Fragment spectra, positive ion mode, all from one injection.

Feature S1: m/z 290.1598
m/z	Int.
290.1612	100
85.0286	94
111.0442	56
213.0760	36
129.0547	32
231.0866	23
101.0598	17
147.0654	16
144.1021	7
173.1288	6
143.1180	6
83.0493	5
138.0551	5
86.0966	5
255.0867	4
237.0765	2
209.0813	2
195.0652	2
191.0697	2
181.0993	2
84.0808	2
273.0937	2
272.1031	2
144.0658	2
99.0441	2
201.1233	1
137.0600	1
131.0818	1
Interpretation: CAR 6:1;O2, C13H23NO6, [M+H]+; acylcarnitine by its class-specific fragments. tR 1.6 min.
Fragment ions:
  m/z 83.0493 C5H7O+
  m/z 85.0286 C4H5O2+
  m/z 86.0966 C5H12N+
  m/z 101.0598 C5H9O2+
  m/z 111.0442 C6H7O2+
  m/z 129.0547 C6H9O3+
  m/z 138.0551 C7H8NO2+
  m/z 144.1021 C7H14NO2+
  m/z 147.0654 C6H11O4+
  m/z 213.0760 C10H13O5+ (loss of C3H11NO)
  m/z 231.0866 C10H15O6+ (loss of C3H9N)
  m/z 290.1612 C13H24NO6+ precursor

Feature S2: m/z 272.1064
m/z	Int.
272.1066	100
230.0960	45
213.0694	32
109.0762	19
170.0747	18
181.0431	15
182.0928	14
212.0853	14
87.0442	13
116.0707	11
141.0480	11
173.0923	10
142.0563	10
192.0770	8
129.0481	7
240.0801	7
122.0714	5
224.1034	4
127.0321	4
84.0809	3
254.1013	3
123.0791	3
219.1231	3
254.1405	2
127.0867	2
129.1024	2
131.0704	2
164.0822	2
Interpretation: Ion C11H18N3O3S+, likely [M+H]+ of C11H17N3O3S; structure open. tR 1.6 min.
Ranked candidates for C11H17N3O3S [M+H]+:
  COC(=O)C(Cc1c(SC)ncn1C)NC(C)=O (in silico), p=0.11
  something else, p=0.89
Fragment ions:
  m/z 84.0809 C5H10N+
  m/z 87.0442 C4H7O2+
  m/z 109.0762 C6H9N2+
  m/z 116.0707 C5H10NO2+
  m/z 122.0714 C6H8N3+
  m/z 127.0321 C5H7N2S+
  m/z 127.0867 C6H11N2O+
  m/z 129.0481 C5H9N2S+
  m/z 129.1024 C6H13N2O+
  m/z 131.0704 C6H11O3+
  m/z 141.0480 C6H9N2S+
  m/z 164.0822 C8H10N3O+
  m/z 170.0747 C7H12N3S+
  m/z 173.0923 C7H13N2O3+ (loss of C4H5NS)
  m/z 181.0431 C8H9N2OS+ (loss of C3H9NO2)
  m/z 182.0928 C8H12N3O2+ (loss of C3H6OS)
  m/z 192.0770 C9H10N3O2+ (loss of C2H8OS)
  m/z 212.0853 C9H14N3OS+ (loss of C2H4O2)
  m/z 213.0694 C9H13N2O2S+ (loss of C2H5NO)
  m/z 224.1034 C10H14N3O3+ (loss of CH4S)
  m/z 230.0960 C9H16N3O2S+ (loss of C2H2O)
  m/z 240.0801 C10H14N3O2S+ (loss of CH4O)
  m/z 272.1066 C11H18N3O3S+ precursor

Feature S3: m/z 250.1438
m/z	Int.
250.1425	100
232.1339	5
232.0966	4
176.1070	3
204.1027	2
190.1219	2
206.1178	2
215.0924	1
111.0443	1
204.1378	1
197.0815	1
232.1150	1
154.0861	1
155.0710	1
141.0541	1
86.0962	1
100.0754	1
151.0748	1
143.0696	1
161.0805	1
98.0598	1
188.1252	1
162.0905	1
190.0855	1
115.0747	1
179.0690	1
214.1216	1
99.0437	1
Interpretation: Ion formula C14H20NO3+; adduct and structure open. tR 1.7 min.
Fragment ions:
  m/z 86.0962 C5H12N+
  m/z 98.0598 C5H8NO+
  m/z 99.0437 C5H7O2+
  m/z 100.0754 C5H10NO+
  m/z 111.0443 C6H7O2+
  m/z 115.0747 C6H11O2+
  m/z 141.0541 C7H9O3+
  m/z 143.0696 C7H11O3+
  m/z 151.0748 C9H11O2+ (loss of C5H9NO)
  m/z 154.0861 C8H12NO2+ (loss of C6H8O)
  m/z 155.0710 C8H11O3+ (loss of C6H9N)
  m/z 162.0905 C10H12NO+ (loss of C4H8O2)
  m/z 176.1070 C11H14NO+ (loss of C3H6O2)
  m/z 190.0855 C11H12NO2+ (loss of C3H8O)
  m/z 190.1219 C12H16NO+ (loss of C2H4O2)
  m/z 204.1027 C12H14NO2+ (loss of C2H6O)
  m/z 204.1378 C13H18NO+ (loss of CH2O2)
  m/z 206.1178 C12H16NO2+ (loss of C2H4O)
  m/z 232.1339 C14H18NO2+ (loss of H2O)
  m/z 250.1425 C14H20NO3+ precursor

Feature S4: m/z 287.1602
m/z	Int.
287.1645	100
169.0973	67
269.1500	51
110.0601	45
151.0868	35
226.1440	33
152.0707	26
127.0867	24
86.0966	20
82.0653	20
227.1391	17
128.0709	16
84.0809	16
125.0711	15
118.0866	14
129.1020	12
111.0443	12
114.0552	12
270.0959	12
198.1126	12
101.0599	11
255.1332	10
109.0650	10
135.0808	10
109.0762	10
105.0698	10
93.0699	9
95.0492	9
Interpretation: Not annotated. tR 1.7 min.

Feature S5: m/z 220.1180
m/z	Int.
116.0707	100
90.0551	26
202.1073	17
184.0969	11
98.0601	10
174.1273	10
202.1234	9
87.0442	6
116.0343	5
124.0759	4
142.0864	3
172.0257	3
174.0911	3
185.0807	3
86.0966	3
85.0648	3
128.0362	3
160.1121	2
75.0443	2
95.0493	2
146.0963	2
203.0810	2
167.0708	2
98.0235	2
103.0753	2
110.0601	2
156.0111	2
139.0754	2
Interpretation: Ion C9H18NO5+, likely [M+H]+ of C9H17NO5; structure open. tR 1.8 min.
Ranked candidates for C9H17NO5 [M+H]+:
  pantothenic acid, CC(C)(CO)C(O)C(=O)NCCC(=O)O, p=0.25
  something else, p=0.75
Fragment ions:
  m/z 87.0442 C4H7O2+
  m/z 90.0551 C3H8NO2+
  m/z 98.0601 C5H8NO+
  m/z 116.0343 C4H6NO3+
  m/z 116.0707 C5H10NO2+
  m/z 124.0759 C7H10NO+ (loss of C2H8O4)
  m/z 184.0969 C9H14NO3+ (loss of 2 H2O)
  m/z 202.1073 C9H16NO4+ (loss of H2O)

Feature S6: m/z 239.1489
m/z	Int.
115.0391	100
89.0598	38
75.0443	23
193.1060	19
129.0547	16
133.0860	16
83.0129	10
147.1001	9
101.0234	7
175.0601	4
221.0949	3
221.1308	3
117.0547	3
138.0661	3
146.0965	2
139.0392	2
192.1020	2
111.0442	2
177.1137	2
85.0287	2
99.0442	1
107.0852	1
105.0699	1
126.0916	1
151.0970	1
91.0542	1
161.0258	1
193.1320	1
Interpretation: Ion C10H23O6+, likely [M+H]+ of C10H22O6; structure open. tR 1.8 min.
Fragment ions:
  m/z 75.0443 C3H7O2+
  m/z 83.0129 C4H3O2+
  m/z 89.0598 C4H9O2+
  m/z 101.0234 C4H5O3+
  m/z 115.0391 C5H7O3+
  m/z 129.0547 C6H9O3+
  m/z 133.0860 C6H13O3+

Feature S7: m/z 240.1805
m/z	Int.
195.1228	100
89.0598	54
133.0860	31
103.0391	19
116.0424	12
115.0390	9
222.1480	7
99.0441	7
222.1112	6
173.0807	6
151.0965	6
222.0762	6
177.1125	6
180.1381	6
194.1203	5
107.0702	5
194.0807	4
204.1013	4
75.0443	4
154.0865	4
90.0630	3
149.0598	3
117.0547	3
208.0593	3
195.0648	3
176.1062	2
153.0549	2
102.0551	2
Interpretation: Ion C10H26NO5+, likely [M+NH4]+ of C10H22O5; structure open. tR 1.8 min.
Ranked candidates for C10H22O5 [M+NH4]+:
  3,6,9,12-Tetraoxatetradecan-1-ol, CCOCCOCCOCCOCCO, p=0.43
  something else, p=0.57
Fragment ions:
  m/z 89.0598 C4H9O2+
  m/z 99.0441 C5H7O2+
  m/z 103.0391 C4H7O3+
  m/z 107.0702 C4H11O3+
  m/z 115.0390 C5H7O3+
  m/z 151.0965 C6H15O4+ (loss of C4H11NO)
  m/z 177.1125 C8H17O4+ (loss of C2H9NO)
  m/z 195.1228 C8H19O5+ (loss of C2H7N)

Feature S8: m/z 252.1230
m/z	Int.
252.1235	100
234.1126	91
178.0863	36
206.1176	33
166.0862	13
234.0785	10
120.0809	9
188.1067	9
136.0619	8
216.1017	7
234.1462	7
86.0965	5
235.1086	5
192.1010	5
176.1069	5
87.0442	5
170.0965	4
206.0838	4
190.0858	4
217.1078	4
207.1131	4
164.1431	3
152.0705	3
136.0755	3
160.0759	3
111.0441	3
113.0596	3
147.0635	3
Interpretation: Ion C13H18NO4+, likely [M+H]+ of C13H17NO4; structure open. tR 1.9 min.
Fragment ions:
  m/z 86.0965 C5H12N+
  m/z 87.0442 C4H7O2+
  m/z 120.0809 C8H10N+
  m/z 166.0862 C9H12NO2+ (loss of C4H6O2)
  m/z 170.0965 C12H12N+ (loss of CH6O4)
  m/z 176.1069 C11H14NO+ (loss of C2H4O3)
  m/z 178.0863 C10H12NO2+ (loss of C3H6O2)
  m/z 188.1067 C12H14NO+ (loss of CH2O2 + H2O)
  m/z 190.0858 C11H12NO2+ (loss of C2H6O2)
  m/z 206.1176 C12H16NO2+ (loss of CH2O2)
  m/z 216.1017 C13H14NO2+ (loss of 2 H2O)
  m/z 234.1126 C13H16NO3+ (loss of H2O)
  m/z 252.1235 C13H18NO4+ precursor

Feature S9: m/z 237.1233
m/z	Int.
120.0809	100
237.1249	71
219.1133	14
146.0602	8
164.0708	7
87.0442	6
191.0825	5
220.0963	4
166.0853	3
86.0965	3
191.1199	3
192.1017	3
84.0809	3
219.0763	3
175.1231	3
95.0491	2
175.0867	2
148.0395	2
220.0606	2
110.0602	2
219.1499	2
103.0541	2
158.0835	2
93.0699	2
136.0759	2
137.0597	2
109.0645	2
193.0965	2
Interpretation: Ion C12H17N2O3+, likely [M+H]+ of C12H16N2O3; structure open. tR 1.9 min.
Fragment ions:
  m/z 87.0442 C4H7O2+
  m/z 120.0809 C8H10N+
  m/z 146.0602 C9H8NO+ (loss of C3H9NO2)
  m/z 164.0708 C9H10NO2+ (loss of C3H7NO)
  m/z 191.0825 C10H11N2O2+ (loss of C2H6O)
  m/z 219.1133 C12H15N2O2+ (loss of H2O)
  m/z 237.1249 C12H17N2O3+ precursor

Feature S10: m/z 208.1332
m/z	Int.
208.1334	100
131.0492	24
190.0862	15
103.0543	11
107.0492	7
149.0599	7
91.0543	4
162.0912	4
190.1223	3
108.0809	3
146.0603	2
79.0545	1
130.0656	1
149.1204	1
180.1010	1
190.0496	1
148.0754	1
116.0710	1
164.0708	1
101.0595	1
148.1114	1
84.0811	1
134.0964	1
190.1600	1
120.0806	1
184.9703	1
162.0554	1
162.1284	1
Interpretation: Ion formula C12H18NO2+; adduct and structure open. tR 1.9 min.
Fragment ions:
  m/z 79.0545 C6H7+
  m/z 91.0543 C7H7+
  m/z 103.0543 C8H7+
  m/z 107.0492 C7H7O+
  m/z 108.0809 C7H10N+
  m/z 130.0656 C9H8N+ (loss of C3H10O2)
  m/z 131.0492 C9H7O+ (loss of C3H11NO)
  m/z 146.0603 C9H8NO+ (loss of C3H10O)
  m/z 149.0599 C9H9O2+ (loss of C3H9N)
  m/z 162.0912 C10H12NO+ (loss of C2H6O)
  m/z 190.1223 C12H16NO+ (loss of H2O)
  m/z 208.1334 C12H18NO2+ precursor

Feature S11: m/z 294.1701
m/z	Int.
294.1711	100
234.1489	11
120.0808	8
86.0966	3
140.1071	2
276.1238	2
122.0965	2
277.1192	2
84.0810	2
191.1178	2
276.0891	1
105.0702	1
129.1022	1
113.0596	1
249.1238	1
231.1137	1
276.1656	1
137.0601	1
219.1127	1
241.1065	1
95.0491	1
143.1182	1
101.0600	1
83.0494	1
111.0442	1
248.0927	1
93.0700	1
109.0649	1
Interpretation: Ion formula C16H24NO4+; adduct and structure open. tR 1.9 min.
Fragment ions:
  m/z 83.0494 C5H7O+
  m/z 84.0810 C5H10N+
  m/z 86.0966 C5H12N+
  m/z 93.0700 C7H9+
  m/z 95.0491 C6H7O+
  m/z 101.0600 C5H9O2+
  m/z 105.0702 C8H9+
  m/z 109.0649 C7H9O+
  m/z 111.0442 C6H7O2+
  m/z 113.0596 C6H9O2+
  m/z 120.0808 C8H10N+
  m/z 122.0965 C8H12N+
  m/z 137.0601 C8H9O2+
  m/z 140.1071 C8H14NO+
  m/z 234.1489 C14H20NO2+ (loss of C2H4O2)
  m/z 294.1711 C16H24NO4+ precursor

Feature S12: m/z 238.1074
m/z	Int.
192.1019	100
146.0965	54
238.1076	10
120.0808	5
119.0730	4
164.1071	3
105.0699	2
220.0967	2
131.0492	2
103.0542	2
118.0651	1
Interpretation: Ion C12H16NO4+, likely [M+H]+ of C12H15NO4; structure open. Class: Carboxylic acids and derivatives. tR 2.1 min.
Ranked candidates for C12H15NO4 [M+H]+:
  1-carboxyethylphenylalanine, CC(NC(Cc1ccccc1)C(=O)O)C(=O)O, p=0.30
  something else, p=0.70
Fragment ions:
  m/z 120.0808 C8H10N+
  m/z 146.0965 C10H12N+ (loss of C2H4O4)
  m/z 192.1019 C11H14NO2+ (loss of CH2O2)
  m/z 238.1076 C12H16NO4+ precursor

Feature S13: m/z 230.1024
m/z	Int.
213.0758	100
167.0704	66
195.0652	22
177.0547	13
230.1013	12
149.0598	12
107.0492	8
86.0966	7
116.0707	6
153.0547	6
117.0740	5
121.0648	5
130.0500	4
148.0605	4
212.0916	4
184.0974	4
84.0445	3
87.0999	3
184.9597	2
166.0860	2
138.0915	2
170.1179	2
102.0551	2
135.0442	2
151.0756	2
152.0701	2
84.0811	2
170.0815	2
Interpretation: Ion formula C10H16NO5+; adduct and structure open. tR 2.1 min.
Fragment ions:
  m/z 86.0966 C5H12N+
  m/z 107.0492 C7H7O+
  m/z 116.0707 C5H10NO2+
  m/z 121.0648 C8H9O+
  m/z 130.0500 C5H8NO3+
  m/z 149.0598 C9H9O2+ (loss of CH7NO3)
  m/z 153.0547 C8H9O3+ (loss of C2H7NO2)
  m/z 167.0704 C9H11O3+ (loss of CH5NO2)
  m/z 177.0547 C10H9O3+ (loss of 2 H2O + NH3)
  m/z 195.0652 C10H11O4+ (loss of H2O + NH3)
  m/z 213.0758 C10H13O5+ (loss of NH3)
  m/z 230.1013 C10H16NO5+ precursor

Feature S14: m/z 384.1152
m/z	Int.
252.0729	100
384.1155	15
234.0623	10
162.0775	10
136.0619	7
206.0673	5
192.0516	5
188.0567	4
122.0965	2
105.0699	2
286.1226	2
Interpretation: C14H17N5O8, seen as [M+H]+. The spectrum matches S-N6-succinyladenosine, O=C(O)CC(Nc1ncnc2c1ncn2C1OC(CO)C(O)C1O)C(=O)O (MSI level 2). tR 2.1 min.
Fragment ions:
  m/z 136.0619 C5H6N5+ protonated adenine
  m/z 162.0775 C7H8N5+
  m/z 188.0567 C8H6N5O+
  m/z 192.0516 C7H6N5O2+
  m/z 206.0673 C8H8N5O2+
  m/z 234.0623 C9H8N5O3+
  m/z 252.0729 C9H10N5O4+
  m/z 384.1155 C14H18N5O8+ precursor

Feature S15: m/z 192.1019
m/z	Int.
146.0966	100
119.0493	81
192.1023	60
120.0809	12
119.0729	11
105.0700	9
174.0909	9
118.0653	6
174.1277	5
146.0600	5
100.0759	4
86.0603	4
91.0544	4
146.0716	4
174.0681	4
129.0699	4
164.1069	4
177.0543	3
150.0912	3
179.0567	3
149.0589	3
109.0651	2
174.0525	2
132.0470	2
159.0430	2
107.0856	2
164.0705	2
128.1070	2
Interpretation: Ion formula C11H14NO2+; adduct and structure open. tR 2.1 min.
Fragment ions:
  m/z 86.0603 C4H8NO+
  m/z 91.0544 C7H7+
  m/z 100.0759 C5H10NO+ (loss of C6H4O)
  m/z 105.0700 C8H9+ (loss of C3H5NO2)
  m/z 118.0653 C8H8N+ (loss of C3H6O2)
  m/z 119.0493 C8H7O+ (loss of C3H7NO)
  m/z 119.0729 C8H9N+•
  m/z 120.0809 C8H10N+ (loss of C3H4O2)
  m/z 129.0699 C10H9+ (loss of CH5NO2)
  m/z 146.0600 C9H8NO+ (loss of C2H6O)
  m/z 146.0966 C10H12N+ (loss of CH2O2)
  m/z 174.0909 C11H12NO+ (loss of H2O)
  m/z 192.1023 C11H14NO2+ precursor

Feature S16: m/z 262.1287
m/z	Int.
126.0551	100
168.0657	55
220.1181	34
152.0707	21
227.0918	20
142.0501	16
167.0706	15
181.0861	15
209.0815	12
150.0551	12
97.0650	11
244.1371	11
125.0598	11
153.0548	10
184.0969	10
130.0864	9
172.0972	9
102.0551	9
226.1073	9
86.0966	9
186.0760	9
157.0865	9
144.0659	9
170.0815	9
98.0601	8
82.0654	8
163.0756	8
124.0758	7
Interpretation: Ion formula C11H20NO6+; adduct and structure open. tR 2.1 min.
Fragment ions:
  m/z 82.0654 C5H8N+
  m/z 86.0966 C5H12N+
  m/z 97.0650 C6H9O+
  m/z 98.0601 C5H8NO+
  m/z 102.0551 C4H8NO2+
  m/z 124.0758 C7H10NO+
  m/z 125.0598 C7H9O2+
  m/z 126.0551 C6H8NO2+
  m/z 130.0864 C6H12NO2+
  m/z 142.0501 C6H8NO3+
  m/z 144.0659 C6H10NO3+
  m/z 150.0551 C8H8NO2+
  m/z 152.0707 C8H10NO2+
  m/z 153.0548 C8H9O3+
  m/z 157.0865 C8H13O3+
  m/z 163.0756 C10H11O2+ (loss of CH9NO4)
  m/z 167.0706 C9H11O3+ (loss of C2H9NO3)
  m/z 168.0657 C8H10NO3+ (loss of C3H10O3)
  m/z 170.0815 C8H12NO3+ (loss of C3H8O3)
  m/z 172.0972 C8H14NO3+ (loss of C3H6O3)
  m/z 181.0861 C10H13O3+ (loss of CH7NO3)
  m/z 184.0969 C9H14NO3+ (loss of C2H6O3)
  m/z 186.0760 C8H12NO4+ (loss of C3H8O2)
  m/z 209.0815 C11H13O4+ (loss of 2 H2O + NH3)
  m/z 220.1181 C9H18NO5+ (loss of C2H2O)
  m/z 226.1073 C11H16NO4+ (loss of 2 H2O)
  m/z 227.0918 C11H15O5+ (loss of H2O + NH3)

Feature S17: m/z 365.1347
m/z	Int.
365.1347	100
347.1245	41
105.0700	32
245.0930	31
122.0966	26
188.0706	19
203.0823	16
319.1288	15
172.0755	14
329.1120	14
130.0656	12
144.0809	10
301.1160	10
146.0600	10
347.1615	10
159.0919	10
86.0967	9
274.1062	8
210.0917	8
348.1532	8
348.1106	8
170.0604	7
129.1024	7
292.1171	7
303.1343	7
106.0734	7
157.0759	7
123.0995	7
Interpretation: Ion formula C17H21N2O7+; adduct and structure open. tR 2.2 min.
Fragment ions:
  m/z 86.0967 C5H12N+
  m/z 105.0700 C8H9+
  m/z 122.0966 C8H12N+
  m/z 129.1024 C6H13N2O+
  m/z 130.0656 C9H8N+
  m/z 144.0809 C10H10N+
  m/z 146.0600 C9H8NO+
  m/z 157.0759 C10H9N2+
  m/z 159.0919 C10H11N2+
  m/z 170.0604 C11H8NO+
  m/z 172.0755 C11H10NO+
  m/z 188.0706 C11H10NO2+
  m/z 203.0823 C11H11N2O2+
  m/z 210.0917 C14H12NO+
  m/z 245.0930 C13H13N2O3+
  m/z 301.1160 C13H19NO7+•
  m/z 303.1343 C16H19N2O4+ (loss of CH2O3)
  m/z 319.1288 C16H19N2O5+ (loss of CH2O2)
  m/z 347.1245 C17H19N2O6+ (loss of H2O)
  m/z 365.1347 C17H21N2O7+ precursor

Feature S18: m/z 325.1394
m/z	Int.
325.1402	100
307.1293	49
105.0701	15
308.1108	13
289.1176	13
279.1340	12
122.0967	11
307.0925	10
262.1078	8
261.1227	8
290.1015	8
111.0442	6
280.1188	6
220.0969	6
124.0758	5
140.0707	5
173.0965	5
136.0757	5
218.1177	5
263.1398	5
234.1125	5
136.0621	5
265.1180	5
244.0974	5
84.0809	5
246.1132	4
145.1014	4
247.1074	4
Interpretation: Ion formula C15H21N2O6+; adduct and structure open. tR 2.2 min.
Fragment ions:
  m/z 84.0809 C5H10N+
  m/z 105.0701 C8H9+
  m/z 111.0442 C6H7O2+
  m/z 122.0967 C8H12N+
  m/z 124.0758 C7H10NO+
  m/z 136.0757 C8H10NO+
  m/z 140.0707 C7H10NO2+
  m/z 145.1014 C11H13+
  m/z 173.0965 C12H13O+
  m/z 218.1177 C13H16NO2+
  m/z 220.0969 C12H14NO3+
  m/z 234.1125 C13H16NO3+ (loss of C2H5NO3)
  m/z 244.0974 C14H14NO3+ (loss of CH7NO3)
  m/z 246.1132 C14H16NO3+ (loss of CH5NO3)
  m/z 247.1074 C13H15N2O3+ (loss of C2H6O3)
  m/z 261.1227 C14H17N2O3+ (loss of CH2O2 + H2O)
  m/z 262.1078 C14H16NO4+ (loss of CH5NO2)
  m/z 263.1398 C14H19N2O3+ (loss of CH2O3)
  m/z 265.1180 C13H17N2O4+ (loss of C2H4O2)
  m/z 279.1340 C14H19N2O4+ (loss of CH2O2)
  m/z 280.1188 C14H18NO5+ (loss of CH3NO)
  m/z 289.1176 C15H17N2O4+ (loss of 2 H2O)
  m/z 307.1293 C15H19N2O5+ (loss of H2O)
  m/z 325.1402 C15H21N2O6+ precursor

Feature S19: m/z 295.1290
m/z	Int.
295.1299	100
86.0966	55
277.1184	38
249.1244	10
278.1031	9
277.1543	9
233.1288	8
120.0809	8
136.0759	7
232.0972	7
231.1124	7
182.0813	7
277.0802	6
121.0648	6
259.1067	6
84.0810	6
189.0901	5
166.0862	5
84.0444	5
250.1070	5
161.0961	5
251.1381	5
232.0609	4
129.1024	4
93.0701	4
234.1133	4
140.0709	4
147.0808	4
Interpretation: Ion C14H19N2O5+, likely [M+H]+ of C14H18N2O5; structure open. tR 2.2 min.
Fragment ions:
  m/z 84.0444 C4H6NO+
  m/z 84.0810 C5H10N+
  m/z 86.0966 C5H12N+
  m/z 93.0701 C7H9+
  m/z 120.0809 C8H10N+
  m/z 121.0648 C8H9O+
  m/z 129.1024 C6H13N2O+
  m/z 136.0759 C8H10NO+
  m/z 140.0709 C7H10NO2+
  m/z 147.0808 C10H11O+
  m/z 161.0961 C11H13O+
  m/z 166.0862 C9H12NO2+
  m/z 182.0813 C9H12NO3+
  m/z 231.1124 C13H15N2O2+ (loss of CH2O2 + H2O)
  m/z 232.0609 C12H10NO4+ (loss of C2H9NO)
  m/z 232.0972 C13H14NO3+ (loss of CH5NO2)
  m/z 233.1288 C13H17N2O2+ (loss of CH2O3)
  m/z 234.1133 C13H16NO3+ (loss of CH3NO2)
  m/z 249.1244 C13H17N2O3+ (loss of CH2O2)
  m/z 250.1070 C13H16NO4+ (loss of CH3NO)
  m/z 277.1184 C14H17N2O4+ (loss of H2O)
  m/z 278.1031 C14H16NO5+ (loss of NH3)
  m/z 295.1299 C14H19N2O5+ precursor

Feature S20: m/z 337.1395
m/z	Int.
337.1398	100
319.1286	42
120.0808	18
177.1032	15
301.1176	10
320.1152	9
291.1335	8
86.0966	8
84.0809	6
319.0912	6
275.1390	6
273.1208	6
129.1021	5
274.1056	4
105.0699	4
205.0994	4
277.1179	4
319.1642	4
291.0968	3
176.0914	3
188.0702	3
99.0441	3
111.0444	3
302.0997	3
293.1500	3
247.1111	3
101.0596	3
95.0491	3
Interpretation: Ion formula C16H21N2O6+; adduct and structure open. tR 2.2 min.
Fragment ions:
  m/z 84.0809 C5H10N+
  m/z 86.0966 C5H12N+
  m/z 95.0491 C6H7O+
  m/z 99.0441 C5H7O2+
  m/z 101.0596 C5H9O2+
  m/z 105.0699 C8H9+
  m/z 111.0444 C6H7O2+
  m/z 120.0808 C8H10N+
  m/z 129.1021 C6H13N2O+
  m/z 176.0914 C7H14NO4+
  m/z 177.1032 C10H13N2O+
  m/z 188.0702 C11H10NO2+
  m/z 273.1208 C12H19NO6+•
  m/z 275.1390 C15H19N2O3+ (loss of CH2O3)
  m/z 277.1179 C14H17N2O4+ (loss of C2H4O2)
  m/z 291.0968 C14H15N2O5+ (loss of C2H6O)
  m/z 291.1335 C15H19N2O4+ (loss of CH2O2)
  m/z 293.1500 C15H21N2O4+ (loss of CO2)
  m/z 301.1176 C16H17N2O4+ (loss of 2 H2O)
  m/z 319.1286 C16H19N2O5+ (loss of H2O)
  m/z 337.1398 C16H21N2O6+ precursor

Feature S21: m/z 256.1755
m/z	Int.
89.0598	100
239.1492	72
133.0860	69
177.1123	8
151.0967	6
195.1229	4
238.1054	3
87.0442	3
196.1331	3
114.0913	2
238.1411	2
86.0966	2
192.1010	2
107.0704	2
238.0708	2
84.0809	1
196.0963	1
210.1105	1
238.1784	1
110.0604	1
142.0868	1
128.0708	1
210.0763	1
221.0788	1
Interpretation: [M+NH4]+ of C10H22O6: pentaethylene glycol, OCCOCCOCCOCCOCCO. tR 2.3 min.
Ranked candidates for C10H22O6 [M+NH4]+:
  pentaethylene glycol, OCCOCCOCCOCCOCCO, p=0.91
  something else, p=0.09
Fragment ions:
  m/z 89.0598 C4H9O2+
  m/z 133.0860 C6H13O3+
  m/z 151.0967 C6H15O4+
  m/z 177.1123 C8H17O4+ (loss of C2H9NO2)
  m/z 195.1229 C8H19O5+ (loss of C2H7NO)
  m/z 239.1492 C10H23O6+ (loss of NH3)

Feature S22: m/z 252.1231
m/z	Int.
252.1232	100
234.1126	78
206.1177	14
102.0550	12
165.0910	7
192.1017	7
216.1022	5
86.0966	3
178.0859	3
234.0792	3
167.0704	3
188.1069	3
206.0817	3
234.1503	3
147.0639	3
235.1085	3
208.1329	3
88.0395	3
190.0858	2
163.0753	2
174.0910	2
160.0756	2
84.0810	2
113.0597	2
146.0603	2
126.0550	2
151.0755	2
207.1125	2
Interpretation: Ion C13H18NO4+, likely [M+H]+ of C13H17NO4; structure open. tR 2.3 min.
Fragment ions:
  m/z 86.0966 C5H12N+
  m/z 102.0550 C4H8NO2+
  m/z 165.0910 C10H13O2+ (loss of C3H5NO2)
  m/z 178.0859 C10H12NO2+ (loss of C3H6O2)
  m/z 192.1017 C11H14NO2+ (loss of C2H4O2)
  m/z 206.1177 C12H16NO2+ (loss of CH2O2)
  m/z 216.1022 C13H14NO2+ (loss of 2 H2O)
  m/z 234.1126 C13H16NO3+ (loss of H2O)
  m/z 252.1232 C13H18NO4+ precursor

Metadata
Source given for the study: environmental samples
Mass spectrometer: Q Exactive
Study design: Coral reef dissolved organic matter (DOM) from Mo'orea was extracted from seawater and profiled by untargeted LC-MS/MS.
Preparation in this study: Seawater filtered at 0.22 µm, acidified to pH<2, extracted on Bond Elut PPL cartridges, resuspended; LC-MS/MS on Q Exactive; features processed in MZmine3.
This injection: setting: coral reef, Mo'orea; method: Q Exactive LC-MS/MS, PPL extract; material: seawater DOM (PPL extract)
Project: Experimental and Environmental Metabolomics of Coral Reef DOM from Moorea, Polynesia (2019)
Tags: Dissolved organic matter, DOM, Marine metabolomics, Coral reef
